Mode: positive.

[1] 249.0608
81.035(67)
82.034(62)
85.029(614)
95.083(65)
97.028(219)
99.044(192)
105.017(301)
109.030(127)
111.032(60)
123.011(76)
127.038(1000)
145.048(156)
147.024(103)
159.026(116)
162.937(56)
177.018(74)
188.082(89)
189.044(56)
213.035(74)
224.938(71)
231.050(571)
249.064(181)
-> Ion formula C9H13O8+; adduct and structure open. Possibly formed in the source. Retention 1.8 min.
Annotated peaks: 81.035: C5H5O+ loss of C4H8O7; 85.029: C4H5O2+ loss of C5H8O6; 97.028: C5H5O2+ loss of C4H8O6; 99.044: C5H7O2+ loss of C4H6O6; 105.017: C3H5O4+ loss of C6H8O4; 127.038: C6H7O3+ loss of C3H6O5; 145.048: C6H9O4+ loss of C3H4O4; 177.018: C9H5O4+ loss of H8O4; 231.050: C9H11O7+ loss of H2O

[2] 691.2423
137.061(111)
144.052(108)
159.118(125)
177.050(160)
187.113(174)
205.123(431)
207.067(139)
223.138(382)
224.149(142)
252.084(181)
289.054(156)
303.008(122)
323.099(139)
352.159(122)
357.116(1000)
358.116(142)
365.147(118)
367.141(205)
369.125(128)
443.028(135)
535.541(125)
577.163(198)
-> Ion C28H44NaO18+, likely [2M+Na]+ of C14H22O9; structure open. This ion alone may not settle the call. Retention 1.8 min.
Annotated peaks: 137.061: C8H9O2+; 159.118: C12H15+; 187.113: C13H15O+; 205.123: C13H17O2+; 207.067: C11H11O4+; 323.099: C12H19O10+; 365.147: C15H25O10+; 367.141: C18H23O8+

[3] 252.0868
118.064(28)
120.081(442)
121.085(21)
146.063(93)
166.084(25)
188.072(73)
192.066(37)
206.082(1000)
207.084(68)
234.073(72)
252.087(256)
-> Ion formula C12H14NO5+; adduct and structure open. Likely class: Carboxylic acids and derivatives. Retention 2.0 min.
Annotated peaks: 120.081: C8H10N+ loss of C4H4O5; 188.072: C11H10NO2+ loss of CH2O2 + H2O; 206.082: C11H12NO3+ loss of CH2O2; 252.087: C12H14NO5+ (precursor)

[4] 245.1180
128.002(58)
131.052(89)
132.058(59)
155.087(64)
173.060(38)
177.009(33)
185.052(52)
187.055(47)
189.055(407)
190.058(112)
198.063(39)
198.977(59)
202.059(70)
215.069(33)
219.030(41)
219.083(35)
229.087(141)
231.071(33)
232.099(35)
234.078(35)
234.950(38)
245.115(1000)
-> Ion C15H17O3+, likely [M+H]+ of C15H16O3; structure open. Likely class: Coumarins and derivatives. Retention 2.1 min.
Structure candidates for C15H16O3 [M+H]+, most likely first: Osthole, COc1ccc2ccc(=O)oc2c1CC=C(C)C (19%); 7-methoxy-8-pent-2-enylchromen-2-one, CCC=CCc1c(OC)ccc2ccc(=O)oc12 (5%); other (76%)
Annotated peaks: 155.087: C12H11+ loss of C3H6O3; 173.060: C11H9O2+ loss of C4H8O; 189.055: C11H9O3+ loss of C4H8; 215.069: C13H11O3+ loss of C2H6; 229.087: C14H13O3+ loss of CH4; 245.115: C15H17O3+ (precursor)

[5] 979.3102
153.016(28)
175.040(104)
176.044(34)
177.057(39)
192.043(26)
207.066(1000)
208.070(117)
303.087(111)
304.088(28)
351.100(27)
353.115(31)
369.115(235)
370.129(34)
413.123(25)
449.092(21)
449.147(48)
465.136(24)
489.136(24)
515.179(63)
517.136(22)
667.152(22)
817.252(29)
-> Ion C45H55O24+, likely [M+H]+ of C45H54O24; structure open. Retention 3.0 min.
Annotated peaks: 175.040: C10H7O3+; 207.066: C11H11O4+; 303.087: C16H15O6+

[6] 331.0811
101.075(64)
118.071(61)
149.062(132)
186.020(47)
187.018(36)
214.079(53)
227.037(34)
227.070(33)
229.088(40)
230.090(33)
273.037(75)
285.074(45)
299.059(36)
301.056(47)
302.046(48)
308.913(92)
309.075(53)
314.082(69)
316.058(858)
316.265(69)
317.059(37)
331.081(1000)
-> Ion formula C17H15O7+; adduct and structure open. Likely class: Flavonoids. Retention 4.2 min.
Annotated peaks: 273.037: C14H9O6+ loss of C3H6O; 285.074: C16H13O5+ loss of CH2O2; 331.081: C17H15O7+ (precursor)

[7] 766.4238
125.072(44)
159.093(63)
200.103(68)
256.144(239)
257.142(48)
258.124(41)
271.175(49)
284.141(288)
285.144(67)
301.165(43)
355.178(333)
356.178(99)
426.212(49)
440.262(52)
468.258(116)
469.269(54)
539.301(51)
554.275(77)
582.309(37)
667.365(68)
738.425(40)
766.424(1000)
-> Ion C38H56N9O8+, likely [M+H]+ of C38H55N9O8; structure open. Likely class: Carboxylic acids and derivatives. Retention 4.2 min.
Annotated peaks: 125.072: C6H9N2O+; 200.103: C8H14N3O3+; 256.144: C15H18N3O+; 258.124: C14H16N3O2+; 271.175: C12H23N4O3+; 738.425: C37H56N9O7+ loss of CO; 766.424: C38H56N9O8+ (precursor)

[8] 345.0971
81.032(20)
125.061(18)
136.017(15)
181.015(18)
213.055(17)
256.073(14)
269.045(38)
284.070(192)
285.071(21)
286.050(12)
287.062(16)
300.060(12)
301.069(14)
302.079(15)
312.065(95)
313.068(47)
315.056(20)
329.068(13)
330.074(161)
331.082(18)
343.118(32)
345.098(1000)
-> Ion C18H17O7+, likely [M+H]+ of C18H16O7; structure open. Likely class: Flavonoids. Retention 4.9 min.
Structure candidates for C18H16O7 [M+H]+, most likely first: Cirsilineol, COc1cc(-c2cc(=O)c3c(O)c(OC)c(OC)cc3o2)ccc1O (50%); Eupatorin, COc1ccc(-c2cc(=O)c3c(O)c(OC)c(OC)cc3o2)cc1O (31%); other (19%)
Annotated peaks: 81.032: C5H5O+; 213.055: C13H9O3+ loss of C5H8O4; 269.045: C15H9O5+ loss of C3H8O2; 301.069: C16H13O6+ loss of C2H4O; 313.068: C17H13O6+ loss of CH4O; 329.068: C17H13O7+ loss of CH4; 331.082: C17H15O7+ loss of CH2; 345.098: C18H17O7+ (precursor)

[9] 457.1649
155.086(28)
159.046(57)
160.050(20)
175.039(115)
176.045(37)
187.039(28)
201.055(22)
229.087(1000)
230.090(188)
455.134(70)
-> Ion formula C28H25O6+; adduct and structure open. This ion alone may not settle the call. Retention 5.5 min.
Annotated peaks: 175.039: C10H7O3+; 229.087: C14H13O3+

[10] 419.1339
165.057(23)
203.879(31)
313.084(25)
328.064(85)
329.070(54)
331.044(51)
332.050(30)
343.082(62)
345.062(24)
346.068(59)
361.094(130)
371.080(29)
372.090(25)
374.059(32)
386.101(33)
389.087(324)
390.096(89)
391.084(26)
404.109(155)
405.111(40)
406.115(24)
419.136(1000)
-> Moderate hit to 5-Hydroxy-3,6,7,8,3',4'-hexamethoxyflavone, COc1ccc(-c2oc3c(OC)c(OC)c(OC)c(O)c3c(=O)c2OC)cc1OC; C21H22O9 as [M+H]+. The formula is firmer than the structure. Retention 5.6 min.
Annotated peaks: 331.044: C16H11O8+ loss of C5H12O; 343.082: C18H15O7+ loss of C3H8O2; 345.062: C17H13O8+ loss of C4H10O; 361.094: C18H17O8+ loss of C3H6O; 389.087: C19H17O9+ loss of C2H6; 419.136: C21H23O9+ (precursor)

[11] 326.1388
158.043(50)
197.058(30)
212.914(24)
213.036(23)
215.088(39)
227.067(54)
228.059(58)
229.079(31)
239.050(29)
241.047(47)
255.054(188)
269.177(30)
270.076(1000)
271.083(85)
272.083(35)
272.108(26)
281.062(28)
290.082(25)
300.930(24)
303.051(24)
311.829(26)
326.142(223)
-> Ion formula C19H20NO4+; adduct and structure open. Retention 6.2 min.
Structure candidates for C19H19NO4 [M+H]+, most likely first: Junosine, CC(C)=CCc1c(O)cc2c(c1O)c(=O)c1cccc(O)c1n2C (22%); Buxifoliadine C, COc1cc2[nH]c3c(O)cccc3c(=O)c2c(O)c1CC=C(C)C (10%); Glycocitrine-I, CC(C)=CCc1c(O)cc(O)c2c(=O)c3cccc(O)c3n(C)c12 (6%); other (62%)
Annotated peaks: 158.043: C6H8NO4+ loss of C13H12; 241.047: C14H9O4+ loss of C5H11N; 270.076: C15H12NO4+ loss of C4H8; 326.142: C19H20NO4+ (precursor)

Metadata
Sample origin: Citrus sinensis
MS platform: maXis 4G
Preparation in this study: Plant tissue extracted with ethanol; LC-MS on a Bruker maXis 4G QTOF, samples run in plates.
This injection: strain: Parson Brown; genotype: rootstock: Sour Orange; material: Budwood; health: Survivor; hlb disease rating: 2
Study: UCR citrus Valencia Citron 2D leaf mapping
